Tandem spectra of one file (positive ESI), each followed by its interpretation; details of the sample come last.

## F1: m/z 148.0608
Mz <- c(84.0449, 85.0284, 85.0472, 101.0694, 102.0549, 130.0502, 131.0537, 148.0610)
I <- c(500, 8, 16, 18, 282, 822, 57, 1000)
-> Best structure, with high confidence: glutamic acid, NC(CCC(=O)O)C(=O)O (C5H9NO4, [M+H]+). Confidence 0.92. RT 18 s.
Peak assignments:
  148.0610 C5H10NO4+ precursor
  130.0502 C5H8NO3+ (loss of H2O)
  102.0549 C4H8NO2+ (loss of CH2O2)
  84.0449 C4H6NO+ (loss of CH2O2 + H2O)
Candidates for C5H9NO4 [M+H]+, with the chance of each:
  glutamic acid, NC(CCC(=O)O)C(=O)O, p=0.92
  something else, p=0.08

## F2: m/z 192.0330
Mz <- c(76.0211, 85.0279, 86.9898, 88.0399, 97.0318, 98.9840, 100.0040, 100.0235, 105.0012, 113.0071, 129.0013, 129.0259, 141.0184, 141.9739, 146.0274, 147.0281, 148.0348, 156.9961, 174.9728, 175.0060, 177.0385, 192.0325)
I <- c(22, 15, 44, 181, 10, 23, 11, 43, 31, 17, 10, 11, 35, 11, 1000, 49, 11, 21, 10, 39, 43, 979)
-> C6H10NO4S+; most likely C6H9NO4S as [M+H]+. No structure assigned. Likely class: Carboxylic acids and derivatives. Confidence 0.97. RT 20 s.
Peak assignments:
  192.0325 C6H10NO4S+ precursor
  146.0274 C5H8NO2S+ (loss of CH2O2)
  88.0399 C3H6NO2+ (loss of C3H4O2S)
  86.9898 C3H3OS+ (loss of C3H7NO3)
Candidates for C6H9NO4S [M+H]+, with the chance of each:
  2-methyl-1,3-thiazolidine-2,4-dicarboxylic acid, CC1(C(=O)O)NC(C(=O)O)CS1, p=0.50
  2-(carboxymethyl)-1,3-thiazolidine-4-carboxylic acid, O=C(O)CC1NC(C(=O)O)CS1, p=0.08
  2-methyl-1,3-thiazolidine-2,5-dicarboxylic acid, CC1(C(=O)O)NCC(C(=O)O)S1, p=0.05
  thiomorpholine-3,5-dicarboxylic acid, O=C(O)C1CSCC(C(=O)O)N1, p=0.04
  something else, p=0.33

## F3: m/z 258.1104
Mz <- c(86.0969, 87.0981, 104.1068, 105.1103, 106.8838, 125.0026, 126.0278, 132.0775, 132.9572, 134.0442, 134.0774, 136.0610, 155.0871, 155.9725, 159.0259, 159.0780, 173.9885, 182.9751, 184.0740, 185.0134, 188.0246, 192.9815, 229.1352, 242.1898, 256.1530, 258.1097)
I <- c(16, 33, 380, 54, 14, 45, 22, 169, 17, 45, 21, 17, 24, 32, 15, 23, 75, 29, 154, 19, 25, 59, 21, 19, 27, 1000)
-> Ion formula C8H21NO6P+; adduct and structure open. Confidence 0.93. RT 20 s.
Peak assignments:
  258.1097 C8H21NO6P+ precursor
  184.0740 C5H15NO4P+ (loss of C3H6O2)
  104.1068 C5H14NO+ (loss of C3H7O5P)
  86.0969 C5H12N+ (loss of C3H9O6P)

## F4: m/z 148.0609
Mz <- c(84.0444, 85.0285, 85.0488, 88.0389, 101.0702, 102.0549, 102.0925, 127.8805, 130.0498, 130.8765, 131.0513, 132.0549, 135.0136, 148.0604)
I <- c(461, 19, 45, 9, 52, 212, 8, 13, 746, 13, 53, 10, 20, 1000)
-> Best structure, with high confidence: glutamic acid, NC(CCC(=O)O)C(=O)O (C5H9NO4, [M+H]+). Confidence 0.92. RT 20 s.
Peak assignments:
  148.0604 C5H10NO4+ precursor
  130.0498 C5H8NO3+ (loss of H2O)
  102.0549 C4H8NO2+ (loss of CH2O2)
  84.0444 C4H6NO+ (loss of CH2O2 + H2O)
Candidates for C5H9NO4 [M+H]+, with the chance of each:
  glutamic acid, NC(CCC(=O)O)C(=O)O, p=0.92
  something else, p=0.08

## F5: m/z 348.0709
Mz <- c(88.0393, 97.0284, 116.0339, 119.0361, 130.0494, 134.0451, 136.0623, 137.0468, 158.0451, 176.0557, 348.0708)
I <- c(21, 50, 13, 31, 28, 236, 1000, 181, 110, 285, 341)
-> adenosine 5'-monophosphate, Nc1ncnc2c1ncn2C1OC(COP(=O)(O)O)C(O)C1O or a close isomer (C10H14N5O7P, [M+H]+). Confidence 0.93. RT 21 s.
Peak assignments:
  348.0708 C10H15N5O7P+ precursor
  97.0284 C5H5O2+
Candidates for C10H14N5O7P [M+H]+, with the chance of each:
  adenosine 5'-monophosphate, Nc1ncnc2c1ncn2C1OC(COP(=O)(O)O)C(O)C1O, p=0.38
  2'-Adenylic acid, Nc1ncnc2c1ncn2C1OC(CO)C(O)C1OP(=O)(O)O, p=0.06
  3'-AMP, Nc1ncnc2c1ncn2C1OC(CO)C(OP(=O)(O)O)C1O, p=0.05
  Nc1ncnc2c1ncn2C1(O)OCC(OCP(=O)(O)O)C1O, p=0.04
  7-(5-O-phosphono-ribofuranosyl)-7H-purin-2-amine, N=c1nc2ncn(C3OC(COP(=O)(O)O)C(O)C3O)c2c[nH]1, p=0.04
  something else, p=0.43

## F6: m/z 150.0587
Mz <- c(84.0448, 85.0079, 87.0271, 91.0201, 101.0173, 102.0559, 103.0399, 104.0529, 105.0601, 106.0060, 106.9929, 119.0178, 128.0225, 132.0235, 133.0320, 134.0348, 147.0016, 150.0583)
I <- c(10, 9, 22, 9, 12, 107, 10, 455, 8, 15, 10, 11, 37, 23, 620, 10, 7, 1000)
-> Best structure, with high confidence: Methionine, CSCCC(N)C(=O)O (C5H11NO2S, [M+H]+). Confidence 0.91. RT 23 s.
Peak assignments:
  150.0583 C5H12NO2S+ precursor
  133.0320 C5H9O2S+ (loss of NH3)
  104.0529 C4H10NS+ (loss of CH2O2)
Candidates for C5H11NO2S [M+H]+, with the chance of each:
  Methionine, CSCCC(N)C(=O)O, p=0.91
  something else, p=0.09

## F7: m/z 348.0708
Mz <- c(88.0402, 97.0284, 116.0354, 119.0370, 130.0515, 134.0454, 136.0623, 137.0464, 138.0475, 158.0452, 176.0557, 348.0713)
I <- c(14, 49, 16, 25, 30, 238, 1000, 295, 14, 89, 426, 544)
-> adenosine 5'-monophosphate, Nc1ncnc2c1ncn2C1OC(COP(=O)(O)O)C(O)C1O or a close isomer (C10H14N5O7P, [M+H]+). Confidence 0.93. RT 23 s.
Peak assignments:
  348.0713 C10H15N5O7P+ precursor
  97.0284 C5H5O2+
Candidates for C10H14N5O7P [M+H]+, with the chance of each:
  adenosine 5'-monophosphate, Nc1ncnc2c1ncn2C1OC(COP(=O)(O)O)C(O)C1O, p=0.38
  2'-Adenylic acid, Nc1ncnc2c1ncn2C1OC(CO)C(O)C1OP(=O)(O)O, p=0.06
  3'-AMP, Nc1ncnc2c1ncn2C1OC(CO)C(OP(=O)(O)O)C1O, p=0.05
  Nc1ncnc2c1ncn2C1(O)OCC(OCP(=O)(O)O)C1O, p=0.04
  7-(5-O-phosphono-ribofuranosyl)-7H-purin-2-amine, N=c1nc2ncn(C3OC(COP(=O)(O)O)C(O)C3O)c2c[nH]1, p=0.04
  something else, p=0.43

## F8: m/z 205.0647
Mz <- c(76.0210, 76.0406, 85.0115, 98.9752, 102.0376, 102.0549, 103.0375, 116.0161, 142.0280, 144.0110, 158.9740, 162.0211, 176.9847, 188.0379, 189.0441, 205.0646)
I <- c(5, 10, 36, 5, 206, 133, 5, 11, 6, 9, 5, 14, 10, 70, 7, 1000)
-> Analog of Cys-gly (NC(CS)C(=O)NCC(=O)O); mass difference +26.0157, +C2H2. 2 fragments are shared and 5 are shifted. So [M+H]+ of C7H12N2O3S. Probably C2H2 more (two carbons and a double bond); the site is not known. The formula is firmer than the structure. RT 37 s.
Peak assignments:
  205.0646 C7H13N2O3S+ precursor
  188.0379 C7H10NO3S+ (loss of NH3)
  162.0211 C5H8NO3S+ (loss of C2H5N)
  144.0110 C5H6NO2S+ (loss of C2H7NO)
  116.0161 C4H6NOS+ (loss of C3H7NO2)
  102.0549 C4H8NO2+ (loss of C3H5NOS)
  102.0376 C4H8NS+ (loss of C3H5NO3)
  85.0115 C4H5S+ (loss of C3H8N2O3)
  76.0210 C2H6NS+ (loss of C5H7NO3)

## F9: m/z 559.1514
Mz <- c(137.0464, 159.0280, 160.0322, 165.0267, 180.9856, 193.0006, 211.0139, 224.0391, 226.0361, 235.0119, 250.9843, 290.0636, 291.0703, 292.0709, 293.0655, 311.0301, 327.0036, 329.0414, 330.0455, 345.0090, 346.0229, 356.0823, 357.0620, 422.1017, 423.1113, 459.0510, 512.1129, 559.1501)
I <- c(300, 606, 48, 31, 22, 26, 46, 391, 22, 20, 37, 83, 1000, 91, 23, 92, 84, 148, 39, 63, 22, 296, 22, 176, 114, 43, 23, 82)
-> Ion formula C20H24N8NaO10+; adduct and structure open. Confidence 0.96. RT 61 s.
Peak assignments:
  559.1501 C20H24N8NaO10+ precursor
  459.0510 C15H12N6NaO10+ (loss of C5H12N2)

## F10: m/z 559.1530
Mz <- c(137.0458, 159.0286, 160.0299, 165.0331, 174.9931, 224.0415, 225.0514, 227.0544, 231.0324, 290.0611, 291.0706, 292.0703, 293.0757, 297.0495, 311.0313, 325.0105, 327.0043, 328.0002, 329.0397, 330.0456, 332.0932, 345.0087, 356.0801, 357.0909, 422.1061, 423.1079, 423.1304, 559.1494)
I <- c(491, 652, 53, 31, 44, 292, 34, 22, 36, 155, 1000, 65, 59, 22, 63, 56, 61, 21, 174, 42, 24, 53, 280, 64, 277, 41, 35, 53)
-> Ion formula C20H24N8NaO10+; adduct and structure open. Confidence 0.96. RT 62 s.
Peak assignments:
  559.1494 C20H24N8NaO10+ precursor
  137.0458 C5H5N4O+

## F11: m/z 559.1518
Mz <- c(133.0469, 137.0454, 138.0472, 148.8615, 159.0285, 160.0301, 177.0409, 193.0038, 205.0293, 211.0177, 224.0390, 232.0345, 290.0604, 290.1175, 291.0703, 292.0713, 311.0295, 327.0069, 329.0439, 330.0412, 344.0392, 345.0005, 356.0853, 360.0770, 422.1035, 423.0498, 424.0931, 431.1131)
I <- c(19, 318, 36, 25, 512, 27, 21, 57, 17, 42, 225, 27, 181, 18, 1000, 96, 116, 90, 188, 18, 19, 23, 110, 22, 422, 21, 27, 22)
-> Ion formula C20H24N8NaO10+; adduct and structure open. Confidence 0.96. RT 63 s.
Peak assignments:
  137.0454 C5H5N4O+

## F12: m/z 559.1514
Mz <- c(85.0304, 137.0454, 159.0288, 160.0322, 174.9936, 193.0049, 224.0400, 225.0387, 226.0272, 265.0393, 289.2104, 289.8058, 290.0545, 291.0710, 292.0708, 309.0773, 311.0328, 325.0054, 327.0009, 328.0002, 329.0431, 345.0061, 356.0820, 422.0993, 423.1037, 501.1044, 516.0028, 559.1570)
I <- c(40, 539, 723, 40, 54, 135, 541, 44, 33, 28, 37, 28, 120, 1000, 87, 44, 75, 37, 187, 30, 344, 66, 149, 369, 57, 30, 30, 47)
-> Ion formula C20H24N8NaO10+; adduct and structure open. Confidence 0.96. RT 66 s.
Peak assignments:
  422.0993 C13H17N7NaO8+ (loss of C7H7NO2)
  193.0049 C2H6N2NaO7+
  137.0454 C5H5N4O+

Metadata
Source: Mus musculus
Acquired on: maXis
Health: autism spectrum disorder model
Study: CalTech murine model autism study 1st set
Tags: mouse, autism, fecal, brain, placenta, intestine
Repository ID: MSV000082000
